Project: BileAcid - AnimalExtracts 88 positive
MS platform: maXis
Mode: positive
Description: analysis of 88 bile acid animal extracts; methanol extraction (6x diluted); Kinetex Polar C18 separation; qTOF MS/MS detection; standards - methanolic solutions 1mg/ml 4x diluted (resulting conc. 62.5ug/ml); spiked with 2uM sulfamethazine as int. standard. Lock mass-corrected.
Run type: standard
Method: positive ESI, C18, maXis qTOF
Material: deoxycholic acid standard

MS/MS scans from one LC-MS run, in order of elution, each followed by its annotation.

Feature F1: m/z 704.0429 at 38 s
455.9860;6
456.0587;6
500.8749;5
517.9938;6
602.0319;31
622.0366;6
644.0117;100 C18H18ClF3NO19+ (CH4N2O lost)
645.0192;14 C18H19ClF3NO19+•
645.0820;6
646.0118;6
679.9849;10
685.9760;11
Annotation: Level 4: C19H21ClF3N3O20 | [M+H]+.

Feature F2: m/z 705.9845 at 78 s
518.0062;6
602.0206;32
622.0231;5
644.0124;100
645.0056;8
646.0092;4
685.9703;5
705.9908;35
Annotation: Unassigned.

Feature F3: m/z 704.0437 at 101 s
540.0059;5
582.0185;8 C16H15F3NO19+ (C3H7ClN2O lost)
597.9760;5
602.0214;32
603.0264;11
639.9777;7 C18H14ClF3NO19+ (CH8N2O lost)
643.9282;5
644.0125;100 C18H18ClF3NO19+ (CH4N2O lost)
645.0165;18
659.9686;5
685.9816;7
Annotation: Formula only (level 4): C19H21ClF3N3O20, [M+H]+.

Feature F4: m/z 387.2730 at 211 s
178.1197;26 C9H17NNaO+
179.1244;3
196.1348;2
205.1314;100 C10H18N2NaO+ (C10H18N2O lost)
206.1339;10
223.1420;2
Annotation: Ion formula C20H36N4NaO2+; adduct and structure open.

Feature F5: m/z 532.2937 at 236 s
126.0214;42 C2H8NO3S+
208.0647;34
209.1326;13 C16H17+
211.1491;19
227.1425;46 C16H19O+
235.1458;16
253.1601;33
317.2262;37 C24H29+
335.2378;100 C24H31O+ (C2H15NO7S lost)
336.2390;28
353.2475;23 C24H33O2+ (C2H13NO6S lost)
460.2515;52 C26H38NO4S+ (H8O4 lost)
461.2582;21 C26H39NO4S+•
478.2620;35 C26H40NO5S+ (3 H2O lost)
Annotation: Ion C26H46NO8S+, likely [M+H]+ of C26H45NO8S; structure open. Likely class: Steroids and steroid derivatives.
Ranked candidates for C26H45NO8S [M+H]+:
- 4% CC(CCC(=O)NCCS(=O)(=O)O)C1CCC2(O)C3C(O)CC4CC(O)CC(O)C4(C)C3CCC12C
- 3% CC(CCC(=O)NCCS(=O)(=O)O)C1CCC2C3C(O)C(O)C4CC(O)CCC4(C)C3CC(O)C12C (in silico)
- 3% CC(CCC(=O)NCCS(=O)(=O)O)C1CCC2C3C(O)CC4CC(O)CC(O)C4(C)C3CC(O)C12C (in silico)
- 90% something else

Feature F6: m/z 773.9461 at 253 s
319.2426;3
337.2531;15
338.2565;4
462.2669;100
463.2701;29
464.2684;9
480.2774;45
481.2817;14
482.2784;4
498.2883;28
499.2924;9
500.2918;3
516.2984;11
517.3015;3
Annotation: Unassigned.

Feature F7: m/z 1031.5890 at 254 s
337.2522;13
338.2563;4
462.2668;100 C26H40NO4S+
463.2697;29
464.2689;8
480.2775;46 C26H42NO5S+
481.2805;12
482.2764;4
498.2881;32 C26H44NO6S+
499.2917;9
500.2909;3
516.2994;19
517.3029;5
1031.5958;4 C52H91N2O14S2+ precursor
Annotation: Ion formula C52H91N2O14S2+; adduct and structure open. Likely class: Steroids and steroid derivatives.

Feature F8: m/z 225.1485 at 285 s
95.0848;5 C7H11+ (C6H10O3 lost)
123.0820;5
127.0751;4 C7H11O2+ (C6H10O lost)
143.1190;4
149.0630;3
149.0954;4 C10H13O+ (C3H8O2 lost)
155.0694;3 C8H11O3+ (C5H10 lost)
165.1274;3 C11H17O+ (C2H4O2 lost)
177.0891;12
195.1017;26 C11H15O3+ (C2H6 lost)
208.0306;3
210.1248;23 C12H18O3+•
211.1301;3
225.1479;100 C13H21O3+ precursor
Annotation: Ion C13H21O3+, likely [M+H]+ of C13H20O3; structure open.

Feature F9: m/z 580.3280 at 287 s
148.0039;100 C2H7NNaO3S+
150.0030;5 C3H4NO6+
400.3002;4
401.2827;4
455.3105;10
456.3206;4
526.2950;77
527.3014;25
528.3023;7
544.3063;27
545.3042;9
562.3139;15
563.3199;5
580.3293;6 C29H51NNaO7S+ precursor
Annotation: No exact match. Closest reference: (((3a,7a,14a)-3,7,14-trihydroxy-24-oxocholan-24-yl)amino)ethanesulfonic acid, CC(CCC(=O)NCCS(=O)(=O)O)C1CCC2(O)C3C(O)CC4CC(O)CCC4(C)C3CCC12C ([M+Na]+ 538.2809), shifted by +42.0470 (+C3H6). That gives C29H51NO7S ([M+Na]+). The link is tentative.

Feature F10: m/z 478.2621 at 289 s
126.0215;79 C2H8NO3S+
159.1164;23 C12H15+
161.0970;26
175.1130;26
175.1475;26 C13H19+
177.1272;39 C12H17O+
199.1480;37 C15H19+
208.0625;40
217.1584;89 C15H21O+
335.2379;76
342.1709;25
353.2471;100 C24H33O2+ (C2H7NO3S lost)
354.2491;24
478.2599;35 C26H40NO5S+ precursor
Annotation: Ion C26H40NO5S+, likely [M+H]+ of C26H39NO5S; structure open. Likely class: Steroids and steroid derivatives.
Ranked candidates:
- 17% CC(CCC(=O)NCCS(=O)(=O)O)C1CCC2C3C=CC4=CC(=O)CCC4(C)C3CCC12C as [M+H]+ (in silico)
- 6% CC(CCC(=O)NCCS(=O)(=O)O)C1CCC2C3C(O)CC4=CC(=O)CCC4(C)C3CCC12C as [M+H-H2O]+
- 77% something else

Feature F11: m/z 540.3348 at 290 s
126.0215;28 C2H8NO3S+
145.1018;37 C11H13+
161.1332;17 C12H17+
173.1326;21 C13H17+
199.1511;19 C12H23S+
213.1673;18 C13H25S+
227.1788;25 C17H23+
241.1992;20
250.1116;30
253.1989;36 C16H29S+
255.2134;39 C16H31S+
379.2999;76 C27H39O+ (C2H11NO5S lost)
504.3131;100 C29H46NO4S+ (2 H2O lost)
505.3125;30
Annotation: Ion formula C29H50NO6S+; adduct and structure open. Likely class: Steroids and steroid derivatives.
Ranked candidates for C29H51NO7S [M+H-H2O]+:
- 26% CC(CCCC(C)C1CCC2C3C(O)CC4CC(O)CCC4(C)C3CC(O)C12C)C(=O)NCCS(=O)(=O)O
- 74% something else

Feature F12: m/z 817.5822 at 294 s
213.1651;1
245.1521;3
319.2395;2
337.2513;5 C24H33O+
338.2527;1
355.2629;100 C24H35O2+
356.2661;26
357.2687;3
373.2733;51 C24H37O3+
374.2774;13
375.2794;2
391.2834;1
Annotation: Ion formula C48H81O10+; adduct and structure open. Likely class: Steroids and steroid derivatives.
Ranked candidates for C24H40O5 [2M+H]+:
- 30% cholic acid, CC(CCC(=O)O)C1CCC2C3C(O)CC4CC(O)CCC4(C)C3CC(O)C12C
- 70% something else

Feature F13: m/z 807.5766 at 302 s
179.1111;1
229.1980;1
310.9378;1
357.2806;7
358.2765;2
414.2995;12
415.2831;100 C26H39O4+
416.2858;24
417.2909;4
433.2922;3
449.2594;3
467.2711;1
622.0404;1
Annotation: Ion formula C48H80NaO8+; adduct and structure open. Another ion of the same compound would help confirm this.

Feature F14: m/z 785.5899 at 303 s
161.1286;12
175.1452;9
189.1681;7
195.1337;4
201.1645;8 C15H21+
203.1827;7
215.1845;6
221.1521;6
247.1683;4
275.1990;8
321.2627;5 C17H37O5+
339.2733;4
357.2786;100 C24H37O2+
358.2854;31 C24H38O2+•
Annotation: Ion formula C48H81O8+; adduct and structure open. Likely class: Steroids and steroid derivatives.
Ranked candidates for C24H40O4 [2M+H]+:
- 30% ChenoDeoxyCholic acid, CC(CCC(=O)O)C1CCC2C3C(O)CC4CC(O)CCC4(C)C3CCC12C
- 19% Hyodeoxycholic acid, CC(CCC(=O)O)C1CCC2C3CC(O)C4CC(O)CCC4(C)C3CCC12C
- 8% CC(CCC(=O)O)C1CCC2C3CCC4CC(O)CCC4(C)C3C(O)CC12C
- 7% 1beta,3alpha-Dihydroxy-5beta-cholan-24-oic Acid, CC(CCC(=O)O)C1CCC2C3CCC4CC(O)CC(O)C4(C)C3CCC12C
- 5% 3beta,4beta-Dihydroxy-5beta-cholan-24-oic acid, CC(CCC(=O)O)C1CCC2C3CCC4C(O)C(O)CCC4(C)C3CCC12C
- 31% something else

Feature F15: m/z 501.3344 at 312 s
126.0216;55 C2H8NO3S+
163.1487;15 C12H19+
175.1486;9 C13H19+
191.1437;9 C13H19O+
208.0615;10
290.1403;13
302.1412;22 C14H24NO4S+ (C12H25NO lost)
316.1580;13 C15H26NO4S+ (C11H23NO lost)
323.2740;53 C24H35+ (C2H14N2O5S lost)
324.2725;14 C20H38NS+ (C6H11NO5 lost)
341.2828;50 C24H37O+ (C2H12N2O4S lost)
342.2939;15
466.2984;100 C26H44NO4S+ (H2O + NH3 lost)
467.2976;31
Annotation: Taurolithocholic acid, CC(CCC(=O)NCCS(=O)(=O)O)C1CCC2C3CCC4CC(O)CCC4(C)C3CCC12C or a close isomer (C26H45NO5S, [M+NH4]+). Likely class: Steroids and steroid derivatives.
Ranked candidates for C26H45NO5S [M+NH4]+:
- 41% Taurolithocholic acid, CC(CCC(=O)NCCS(=O)(=O)O)C1CCC2C3CCC4CC(O)CCC4(C)C3CCC12C
- 3% CC(CCC(=O)NCCS(=O)(=O)O)C1CCC2C3CCC4CC(O)CCC4(C)C3CC(C)C12
- 56% something else

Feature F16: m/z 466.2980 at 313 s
109.1015;15 C8H13+
126.0219;100 C2H8NO3S+
135.1171;20 C10H15+
147.1162;16 C11H15+
149.1318;34 C11H17+
161.1316;16 C12H17+
163.1103;14
177.1293;21
187.1479;14 C14H19+
189.1625;20
208.0630;27 C7H14NO4S+
323.2716;51
341.2846;46 C24H37O+ (C2H7NO3S lost)
466.3009;40 C26H44NO4S+ precursor
Annotation: Ion formula C26H44NO4S+; adduct and structure open. Likely class: Steroids and steroid derivatives. May be an in-source fragment.

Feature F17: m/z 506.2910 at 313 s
107.0857;1
126.0211;1
148.0042;100 C2H7NNaO3S+
149.0079;3
150.0016;5 C7H4NOS+
161.1292;1
363.2659;3
380.2900;1
381.3165;1
488.2807;50 C26H43NNaO4S+ (H2O lost)
489.2842;18
490.2810;4
Annotation: Ion C26H45NNaO5S+, likely [M+Na]+ of C26H45NO5S; structure open. Likely class: Steroids and steroid derivatives.
Ranked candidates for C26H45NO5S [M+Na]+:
- 8% CC(CCC(=O)NCCS(=O)(=O)O)C1CCC2C3C(O)CC4CCCCC4(C)C3CCC12C
- 4% CC(CCC(=O)NCCS(=O)(=O)O)C1CCC2C3CCC4CC(O)CCC4(C)C3CC(C)C12
- 88% something else

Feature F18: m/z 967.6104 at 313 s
126.0197;5
276.1254;3
302.1431;4 C10H24NO9+
304.1511;2
323.2714;5
341.2859;12 C21H41OS+
342.2891;2
466.2990;100
467.3016;26
468.3038;9
469.3203;3
484.3063;4
528.2612;2
528.2957;2
Annotation: Ion formula C52H91N2O10S2+; adduct and structure open. Likely class: Steroids and steroid derivatives.

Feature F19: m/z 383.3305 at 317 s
107.0846;33 C8H11+
145.1024;39
147.1156;28
159.1174;65 C12H15+
199.1483;39 C15H19+ (C12H24O lost)
201.1654;45
213.1639;42 C16H21+ (C11H22O lost)
215.1786;31 C16H23+ (C11H20O lost)
227.1783;36 C17H23+ (C10H20O lost)
239.1797;28 C18H23+ (C9H20O lost)
255.2118;31
257.2274;30
281.2253;57 C21H29+ (C6H14O lost)
365.3209;100 C27H41+ (H2O lost)
Annotation: Ion formula C27H43O+; adduct and structure open. Likely class: Steroids and steroid derivatives.
Ranked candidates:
- 7% 7-dehydrodesmosterol, CC(C)=CCCC(C)C1CCC2C3=CC=C4CC(O)CCC4(C)C3CCC21C as [M+H]+
- 5% CC(C)=CCCC(C)C1CCC2C3C(O)CC4CC(O)CCC4(C)C3CC(O)C12C as [M+H-2H2O]+
- 88% something else

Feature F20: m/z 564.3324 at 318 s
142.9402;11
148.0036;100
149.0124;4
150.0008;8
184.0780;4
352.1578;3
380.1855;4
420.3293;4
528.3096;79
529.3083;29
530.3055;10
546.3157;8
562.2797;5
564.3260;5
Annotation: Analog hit: Taurodeoxycholic acid | CC(CCC(=O)NCCS(=O)(=O)O)C1CCC2C3CCC4CC(O)CCC4(C)C3CC(O)C12C | [M+Na]+ | delta +42.0470 | +C3H6. Ion C29H51NNaO6S+, neutral C29H51NO6S. The link is tentative.

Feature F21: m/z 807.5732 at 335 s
357.2793;4
358.2825;1
413.2659;1
415.2815;100 C24H40NaO4+
416.2852;25
417.2876;4
433.2922;18 C24H42NaO5+
434.2954;5
Annotation: Ion formula C48H80NaO8+; adduct and structure open. Likely class: Steroids and steroid derivatives.

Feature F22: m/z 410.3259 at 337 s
135.1182;14
147.1183;12
149.1315;10 C11H17+
161.1325;9 C12H17+
163.1487;9 C12H19+
175.1482;16 C13H19+
195.1377;18 C12H19O2+
215.1770;21
221.1545;11
247.1690;16
275.2025;10
355.2635;12
357.2796;100 C24H37O2+ (2 H2O + NH3 lost)
358.2812;27
Annotation: Ion formula C24H44NO4+; adduct and structure open. Likely class: Steroids and steroid derivatives.
Ranked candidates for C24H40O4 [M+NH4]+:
- 25% Deoxycholic acid, CC(CCC(=O)O)C1CCC2C3CCC4CC(O)CCC4(C)C3CC(O)C12C
- 75% something else

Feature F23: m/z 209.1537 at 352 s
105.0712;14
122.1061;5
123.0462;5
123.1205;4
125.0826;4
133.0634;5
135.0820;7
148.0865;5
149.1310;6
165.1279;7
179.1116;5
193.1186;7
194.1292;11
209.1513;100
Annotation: Not annotated.

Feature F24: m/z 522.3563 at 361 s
104.1072;14 C5H14NO+
124.9988;4
148.0050;3
184.0730;100 C5H15NO4P+
185.0755;6
189.0371;3
219.1350;3
249.0878;2
262.1815;3
445.2679;2
504.3455;3
522.3568;12 C26H53NO7P+ precursor
Annotation: Level 3: LPC 18:1 | C26H52NO7P | [M+H]+.

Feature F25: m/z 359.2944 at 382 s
95.0865;39
107.0866;49
109.1018;42 C8H13+
121.1019;59 C9H13+
133.1016;26 C10H13+
135.1166;100 C10H15+
147.1158;31 C11H15+
149.1324;92 C11H17+
163.1476;39 C12H19+ (C12H20O2 lost)
177.1632;27 C13H21+ (C11H18O2 lost)
189.1630;36 C14H21+ (C10H18O2 lost)
195.1375;39 C12H19O2+ (C12H20 lost)
263.2000;25 C17H27O2+ (C7H12 lost)
359.2952;44 C24H39O2+ precursor
Annotation: Ion formula C24H39O2+; adduct and structure open. Likely class: Steroids and steroid derivatives.

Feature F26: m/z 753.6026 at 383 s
135.1168;9 C10H15+
149.1324;14 C11H17+
163.1476;11 C12H19+
177.1636;8 C13H21+
181.1219;6 C11H17O2+
195.1374;15 C12H19O2+
209.1538;8 C13H21O2+
245.2251;6
249.1839;8 C16H25O2+
263.2011;8 C17H27O2+
323.2729;13 C24H35+
341.2836;19 C24H37O+
359.2943;100 C24H39O2+
360.2982;25
Annotation: Ion formula C48H81O6+; adduct and structure open. Likely class: Steroids and steroid derivatives.

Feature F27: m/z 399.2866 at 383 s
107.0872;37
109.1010;37 C8H13+
121.1011;50 C9H13+
135.1177;100
149.1321;77 C11H17+
159.1170;35 C12H15+
161.1335;36
163.1476;49 C12H19+
189.1653;34
195.1370;43 C12H19O2+
213.1634;44 C16H21+ (C8H19NaO3 lost)
323.2702;67
341.2851;31
359.2969;58
Annotation: Level 2: Lithocholic acid | C24H40O3 | [M+Na]+ | CC(CCC(=O)O)C1CCC2C3CCC4CC(O)CCC4(C)C3CCC12C. Class: Steroids and steroid derivatives.

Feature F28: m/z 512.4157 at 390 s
131.0725;5
133.0854;100 C6H13O3+
134.0881;12
177.1119;45 C8H17O4+
178.1129;16
195.1176;6 C15H15+
197.9315;5
221.1365;10
239.1503;17
283.1706;18
297.2395;7
327.2006;79 C14H31O8+ (C12H27N lost)
328.1990;9
385.2890;6
Annotation: Ion C26H58NO8+, likely [M+NH4]+ of C26H54O8; structure open. Likely class: Organooxygen compounds.
Ranked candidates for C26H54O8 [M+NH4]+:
- 38% Dodecylheptaglycol, CCCCCCCCCCCCOCCOCCOCCOCCOCCOCCOCCO
- 4% CCCCCCCCCCC(C)OCCOCCOCCOCCOCCOCCOCCO (in silico)
- 4% CCCCCCCC(CCCC)OCCOCCOCCOCCOCCOCCOCCO
- 54% something else

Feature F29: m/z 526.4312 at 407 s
133.0855;100
134.0905;7
151.0932;3
177.1125;44
178.1190;3
179.1194;2
195.1223;10 C8H19O5+
196.1259;2
221.1381;7
239.1492;10 C10H23O6+
283.1776;11
284.1809;3
327.2025;63
328.2024;10
Annotation: Ion C27H60NO8+, likely [M+NH4]+ of C27H56O8; structure open. Likely class: Organooxygen compounds.
Ranked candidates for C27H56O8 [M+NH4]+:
- 17% CCCCCCCCCCCCCOCCOCCOCCOCCOCCOCCOCCO
- 9% CCCCCCCCCCCC(C)OCCOCCOCCOCCOCCOCCOCCO (in silico)
- 74% something else

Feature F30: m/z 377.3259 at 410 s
107.0570;5
133.0862;100
134.0897;8
134.9779;7
151.0980;33
163.1151;6
177.1119;25
178.0089;5
179.0009;23
195.1221;67 C8H19O5+ (C13H26 lost)
196.1251;11
209.1535;7
223.1761;6
311.2575;6 C19H35O3+ (C2H10O2 lost)
Annotation: Ion C21H45O5+, likely [M+H]+ of C21H44O5; structure open. Likely class: Organooxygen compounds.
Ranked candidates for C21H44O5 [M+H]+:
- 45% 2-[2-[2-(2-tridecoxyethoxy)ethoxy]ethoxy]ethanol, CCCCCCCCCCCCCOCCOCCOCCOCCO
- 6% 2-[2-[2-[2-(11-methyldodecoxy)ethoxy]ethoxy]ethoxy]ethanol, CC(C)CCCCCCCCCCOCCOCCOCCOCCO
- 49% something else
